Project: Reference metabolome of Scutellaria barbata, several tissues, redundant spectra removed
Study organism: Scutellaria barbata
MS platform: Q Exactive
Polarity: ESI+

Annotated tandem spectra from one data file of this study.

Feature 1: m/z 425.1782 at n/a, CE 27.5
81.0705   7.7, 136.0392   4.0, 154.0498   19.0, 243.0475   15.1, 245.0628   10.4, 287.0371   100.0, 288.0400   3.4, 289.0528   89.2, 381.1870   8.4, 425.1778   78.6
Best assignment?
Likely formula C19H30O9 ([M+Na]+, ion C19H30NaO9+).
Possible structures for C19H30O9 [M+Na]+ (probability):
- C=CC(C)(CCC=C(C)C)OC1OC(COC(=O)CC(=O)O)C(O)C(O)C1O (49%)
- CC(C)=CCCC(C)=CCOC1OC(COC(=O)CC(=O)O)C(O)C(O)C1O (18%)
- not listed (33%)
Annotated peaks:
- 425.1778: C19H30NaO9+ (precursor)
- 289.0528: C9H14NaO9+
- 287.0371: C9H12NaO9+
- 245.0628: C8H14NaO7+
- 243.0475: C8H12NaO7+
- 81.0705: C6H9+

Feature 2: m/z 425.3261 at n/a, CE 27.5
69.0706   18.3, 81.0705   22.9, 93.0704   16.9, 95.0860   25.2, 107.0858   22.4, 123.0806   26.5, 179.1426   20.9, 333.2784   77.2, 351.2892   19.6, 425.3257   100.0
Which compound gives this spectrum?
Likely formula C25H44O5 ([M+H]+, ion C25H45O5+). Class: Fatty Acyls.
Possible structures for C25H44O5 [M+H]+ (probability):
- CCCCCc1oc(CCCCCCCCCCC(=O)OCC(O)CO)c(C)c1C (in silico) (8%)
- CCCCCc1oc(CCCCCCCCCCC(=O)OC(CO)CO)c(C)c1C (in silico) (3%)
- not listed (89%)
Annotated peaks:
- 425.3257: C25H45O5+ (precursor)
- 351.2892: C22H39O3+ (C3H6O2 lost)
- 333.2784: C22H37O2+ (C3H8O3 lost)
- 179.1426: C12H19O+
- 123.0806: C8H11O+
- 107.0858: C8H11+
- 95.0860: C7H11+
- 93.0704: C7H9+
- 81.0705: C6H9+
- 69.0706: C5H9+

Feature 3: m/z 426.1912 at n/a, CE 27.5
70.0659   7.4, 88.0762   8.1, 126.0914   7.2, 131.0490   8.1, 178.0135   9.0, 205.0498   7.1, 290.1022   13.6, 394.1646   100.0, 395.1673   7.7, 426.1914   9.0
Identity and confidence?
Likely formula C24H27NO6 ([M+H]+, ion C24H28NO6+).
Annotated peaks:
- 426.1914: C24H28NO6+ (precursor)
- 394.1646: C23H24NO5+ (CH4O lost)
- 290.1022: C15H16NO5+
- 205.0498: C11H9O4+
- 131.0490: C9H7O+
- 126.0914: C7H12NO+
- 88.0762: C4H10NO+
- 70.0659: C4H8N+

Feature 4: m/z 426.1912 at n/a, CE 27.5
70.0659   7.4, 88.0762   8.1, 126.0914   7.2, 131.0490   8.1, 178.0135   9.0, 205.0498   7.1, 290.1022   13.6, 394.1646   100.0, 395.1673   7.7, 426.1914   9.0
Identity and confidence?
Likely formula C24H27NO6 ([M+H]+, ion C24H28NO6+).
Annotated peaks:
- 426.1914: C24H28NO6+ (precursor)
- 394.1646: C23H24NO5+ (CH4O lost)
- 290.1022: C15H16NO5+
- 205.0498: C11H9O4+
- 131.0490: C9H7O+
- 126.0914: C7H12NO+
- 88.0762: C4H10NO+
- 70.0659: C4H8N+

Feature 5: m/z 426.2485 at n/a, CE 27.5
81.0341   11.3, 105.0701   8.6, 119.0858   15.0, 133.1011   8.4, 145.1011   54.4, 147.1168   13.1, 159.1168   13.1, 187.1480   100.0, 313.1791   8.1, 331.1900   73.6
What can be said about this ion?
Likely formula C22H32O7 ([M+NH4]+, ion C22H36NO7+).
Annotated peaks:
- 331.1900: C20H27O4+ (C2H9NO3 lost)
- 313.1791: C20H25O3+
- 187.1480: C14H19+
- 159.1168: C12H15+
- 147.1168: C11H15+
- 145.1011: C11H13+
- 133.1011: C10H13+
- 119.0858: C9H11+
- 105.0701: C8H9+
- 81.0341: C5H5O+

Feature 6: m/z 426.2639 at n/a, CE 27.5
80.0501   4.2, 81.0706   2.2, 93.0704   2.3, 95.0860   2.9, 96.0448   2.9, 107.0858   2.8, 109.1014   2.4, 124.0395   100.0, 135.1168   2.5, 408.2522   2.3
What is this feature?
Likely formula C26H35NO4 ([M+H]+, ion C26H36NO4+). Class: Prenol lipids.
Annotated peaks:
- 124.0395: C6H6NO2+
- 80.0501: C5H6N+

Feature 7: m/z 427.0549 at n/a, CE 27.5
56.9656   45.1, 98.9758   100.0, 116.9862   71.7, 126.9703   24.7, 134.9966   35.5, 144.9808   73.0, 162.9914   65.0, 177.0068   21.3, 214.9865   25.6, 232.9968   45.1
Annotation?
Unknown.

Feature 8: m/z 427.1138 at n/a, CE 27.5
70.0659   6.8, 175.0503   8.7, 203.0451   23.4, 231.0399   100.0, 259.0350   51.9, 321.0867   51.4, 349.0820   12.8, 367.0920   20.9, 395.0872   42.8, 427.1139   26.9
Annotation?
Likely formula C21H18N2O8 ([M+H]+, ion C21H19N2O8+).
Annotated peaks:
- 427.1139: C21H19N2O8+ (precursor)
- 395.0872: C20H15N2O7+ (CH4O lost)
- 367.0920: C19H15N2O6+ (C2H4O2 lost)
- 349.0820: C19H13N2O5+ (C2H6O3 lost)
- 321.0867: C18H13N2O4+
- 259.0350: C12H7N2O5+
- 231.0399: C11H7N2O4+
- 203.0451: C10H7N2O3+
- 175.0503: C9H7N2O2+
- 70.0659: C4H8N+
